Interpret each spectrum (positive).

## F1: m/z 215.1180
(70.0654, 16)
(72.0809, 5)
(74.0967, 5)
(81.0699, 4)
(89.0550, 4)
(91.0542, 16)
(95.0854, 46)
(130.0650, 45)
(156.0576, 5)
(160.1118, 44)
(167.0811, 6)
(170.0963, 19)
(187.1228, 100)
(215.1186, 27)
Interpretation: The ion is C13H15N2O+. tR 2.6 min.
Annotated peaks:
- 70.0654 C4H8N+ loss of C9H7NO
- 72.0809 C4H10N+ loss of C9H5NO
- 81.0699 C6H9+ loss of C7H6N2O
- 91.0542 C7H7+ loss of C6H8N2O
- 95.0854 C7H11+ loss of C6H4N2O
- 130.0650 C9H8N+ loss of C4H7NO
- 160.1118 C11H14N+ loss of C2HNO
- 170.0963 C12H12N+ loss of CH3NO
- 187.1228 C12H15N2+ loss of CO
- 215.1186 C13H15N2O+ (precursor)

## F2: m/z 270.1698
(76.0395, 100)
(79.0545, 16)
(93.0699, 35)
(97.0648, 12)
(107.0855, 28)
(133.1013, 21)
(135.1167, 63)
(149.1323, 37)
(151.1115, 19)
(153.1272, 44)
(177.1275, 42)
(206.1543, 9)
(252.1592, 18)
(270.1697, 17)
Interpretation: C14H24NO4+; most likely C14H23NO4 as [M+H]+. No structure assigned. Likely class: Carboxylic acids and derivatives. tR 2.9 min.
Chance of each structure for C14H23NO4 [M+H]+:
- CCCCCC1C(=O)CCC1CC(=O)NCC(=O)O (in silico) 0.12
- other 0.88
Annotated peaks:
- 76.0395 C2H6NO2+ loss of C12H18O2
- 79.0545 C6H7+ loss of C8H17NO4
- 93.0699 C7H9+ loss of C7H15NO4
- 97.0648 C6H9O+ loss of C8H15NO3
- 107.0855 C8H11+ loss of C6H13NO4
- 133.1013 C10H13+ loss of C4H11NO4
- 135.1167 C10H15+ loss of C4H9NO4
- 149.1323 C11H17+ loss of C3H7NO4
- 151.1115 C10H15O+ loss of C4H9NO3
- 153.1272 C10H17O+ loss of C4H7NO3
- 177.1275 C12H17O+ loss of C2H7NO3
- 206.1543 C13H20NO+ loss of CH2O2 + H2O
- 252.1592 C14H22NO3+ loss of H2O
- 270.1697 C14H24NO4+ (precursor)

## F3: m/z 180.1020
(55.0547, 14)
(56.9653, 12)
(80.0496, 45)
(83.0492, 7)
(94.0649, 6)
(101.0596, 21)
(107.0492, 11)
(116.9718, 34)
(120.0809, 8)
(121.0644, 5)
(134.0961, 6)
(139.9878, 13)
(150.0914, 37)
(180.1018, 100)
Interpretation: The ion is C10H14NO2+. tR 2.6 min.
Chance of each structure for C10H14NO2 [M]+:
- carboxybutylpyridinium, O=C(O)CCCC[n+]1ccccc1 0.29
- other 0.71
Annotated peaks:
- 55.0547 C4H7+ loss of C6H7NO2
- 80.0496 C5H6N+ loss of C5H8O2
- 83.0492 C5H7O+ loss of C5H7NO
- 94.0649 C6H8N+ loss of C4H6O2
- 101.0596 C5H9O2+ loss of C5H5N
- 107.0492 C7H7O+ loss of C3H7NO
- 120.0809 C8H10N+ loss of C2H4O2
- 121.0644 C8H9O+ loss of C2H5NO
- 134.0961 C9H12N+ loss of CH2O2
- 150.0914 C9H12NO+ loss of CH2O
- 180.1018 C10H14NO2+ (precursor)

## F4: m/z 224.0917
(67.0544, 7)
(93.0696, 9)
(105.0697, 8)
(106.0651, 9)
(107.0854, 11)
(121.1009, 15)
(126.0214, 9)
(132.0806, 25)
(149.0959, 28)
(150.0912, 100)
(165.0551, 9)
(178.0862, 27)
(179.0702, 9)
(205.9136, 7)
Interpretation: C11H14NO4+; most likely C11H13NO4 as [M+H]+. No structure assigned. Likely class: Carboxylic acids and derivatives. tR 2.8 min.
Annotated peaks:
- 67.0544 C5H7+ loss of C6H7NO4
- 93.0696 C7H9+ loss of C4H5NO4
- 105.0697 C8H9+ loss of C3H5NO4
- 106.0651 C7H8N+ loss of C4H6O4
- 107.0854 C8H11+ loss of C3H3NO4
- 121.1009 C9H13+ loss of C2HNO4
- 132.0806 C9H10N+ loss of C2H4O4
- 149.0959 C10H13O+ loss of CHNO3
- 150.0912 C9H12NO+ loss of C2H2O3
- 165.0551 C9H9O3+ loss of C2H5NO
- 178.0862 C10H12NO2+ loss of CH2O2
- 179.0702 C10H11O3+ loss of CH3NO

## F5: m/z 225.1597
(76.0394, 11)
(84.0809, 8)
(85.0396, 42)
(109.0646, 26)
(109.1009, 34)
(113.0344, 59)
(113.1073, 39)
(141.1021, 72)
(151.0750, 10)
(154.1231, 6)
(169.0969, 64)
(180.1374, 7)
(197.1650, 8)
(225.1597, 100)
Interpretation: The ion is C12H21N2O2+. tR 2.7 min.
Chance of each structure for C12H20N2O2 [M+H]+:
- 3,4-bis(tert-butylamino)cyclobut-3-ene-1,2-dione, CC(C)(C)Nc1c(NC(C)(C)C)c(=O)c1=O 0.12
- 3,4-bis(butylamino)cyclobut-3-ene-1,2-dione, CCCCNc1c(NCCCC)c(=O)c1=O 0.04
- other 0.84
Annotated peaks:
- 76.0394 C2H6NO2+ loss of C10H15N
- 84.0809 C5H10N+ loss of C7H11NO2
- 85.0396 C3H5N2O+ loss of C9H16O
- 109.0646 C7H9O+ loss of C5H12N2O
- 109.1009 C8H13+ loss of C4H8N2O2
- 113.0344 C4H5N2O2+ loss of C8H16
- 113.1073 C6H13N2+ loss of C6H8O2
- 141.1021 C7H13N2O+ loss of C5H8O
- 151.0750 C9H11O2+ loss of C3H10N2
- 154.1231 C9H16NO+ loss of C3H5NO
- 169.0969 C8H13N2O2+ loss of C4H8
- 180.1374 C11H18NO+ loss of CH3NO
- 197.1650 C11H21N2O+ loss of CO
- 225.1597 C12H21N2O2+ (precursor)

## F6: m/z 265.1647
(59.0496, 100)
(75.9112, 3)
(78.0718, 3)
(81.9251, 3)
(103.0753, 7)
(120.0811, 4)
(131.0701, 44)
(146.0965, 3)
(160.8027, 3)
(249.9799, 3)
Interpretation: C12H25O6+; most likely C12H24O6 as [M+H]+. No structure assigned. tR 2.9 min.
Chance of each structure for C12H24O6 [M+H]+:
- CC(O)COC(C)COC(C)COC(C)C(=O)O (in silico) 0.16
- 2-[2-(2-hydroxypropoxy)propoxy]propyl 2-hydroxypropanoate, CC(O)COC(C)COC(C)COC(=O)C(C)O 0.11
- CC(CO)OCC(C)OCC(C)OCC(O)C=O 0.03
- other 0.70
Annotated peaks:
- 59.0496 C3H7O+
- 103.0753 C5H11O2+ loss of C7H14O4
- 131.0701 C6H11O3+ loss of C6H14O3

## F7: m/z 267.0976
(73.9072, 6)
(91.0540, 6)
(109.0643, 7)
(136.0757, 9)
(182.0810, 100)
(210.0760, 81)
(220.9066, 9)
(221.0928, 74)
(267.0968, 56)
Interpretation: C12H15N2O5+; most likely C12H14N2O5 as [M+H]+. No structure assigned. Likely class: Carboxylic acids and derivatives. tR 2.5 min.
Chance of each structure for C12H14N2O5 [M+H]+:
- O=C(O)CCCc1ccc(C(=O)NCC(=O)O)nc1 (in silico) 0.19
- other 0.81
Annotated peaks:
- 91.0540 C7H7+ loss of C5H8N2O5
- 109.0643 C7H9O+ loss of C5H6N2O4
- 136.0757 C8H10NO+ loss of C4H5NO4
- 182.0810 C9H12NO3+ loss of C3H3NO2
- 210.0760 C10H12NO4+ loss of C2H3NO
- 221.0928 C11H13N2O3+ loss of CH2O2
- 267.0968 C12H15N2O5+ (precursor)

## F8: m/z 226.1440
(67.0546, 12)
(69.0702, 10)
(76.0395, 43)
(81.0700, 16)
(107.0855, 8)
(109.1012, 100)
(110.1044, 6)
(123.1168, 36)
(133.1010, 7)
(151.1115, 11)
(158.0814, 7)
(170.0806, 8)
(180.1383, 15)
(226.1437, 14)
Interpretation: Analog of *N=CC(=O)O with * = one 8:1 acyl chain; mass difference +28.0313, +C2H4. Likely C12H19NO3, observed as [M+H]+. The scaffold is a hypothesis. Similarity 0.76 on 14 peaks. tR 2.5 min.
Annotated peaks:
- 67.0546 C5H7+ loss of C7H13NO3
- 76.0395 C2H6NO2+ loss of C10H14O
- 81.0700 C6H9+ loss of C6H11NO3
- 107.0855 C8H11+ loss of C4H9NO3
- 109.1012 C8H13+ loss of C4H7NO3
- 123.1168 C9H15+ loss of C3H5NO3
- 133.1010 C10H13+ loss of C2H7NO3
- 151.1115 C10H15O+ loss of C2H5NO2
- 180.1383 C11H18NO+ loss of CH2O2
- 226.1437 C12H20NO3+ (precursor)

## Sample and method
Species: Mus musculus
Mass spectrometer: Q Exactive
Study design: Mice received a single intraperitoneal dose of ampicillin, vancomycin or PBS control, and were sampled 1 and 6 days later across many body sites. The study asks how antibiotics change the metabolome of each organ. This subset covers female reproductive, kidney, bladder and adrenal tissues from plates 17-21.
Sex: female
Method: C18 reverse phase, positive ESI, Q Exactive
Extract: methanol-water (1:1)
Study: ABX 3D Mouse Plates 17-21
Tags: Antibiotics, mouse models
Accession: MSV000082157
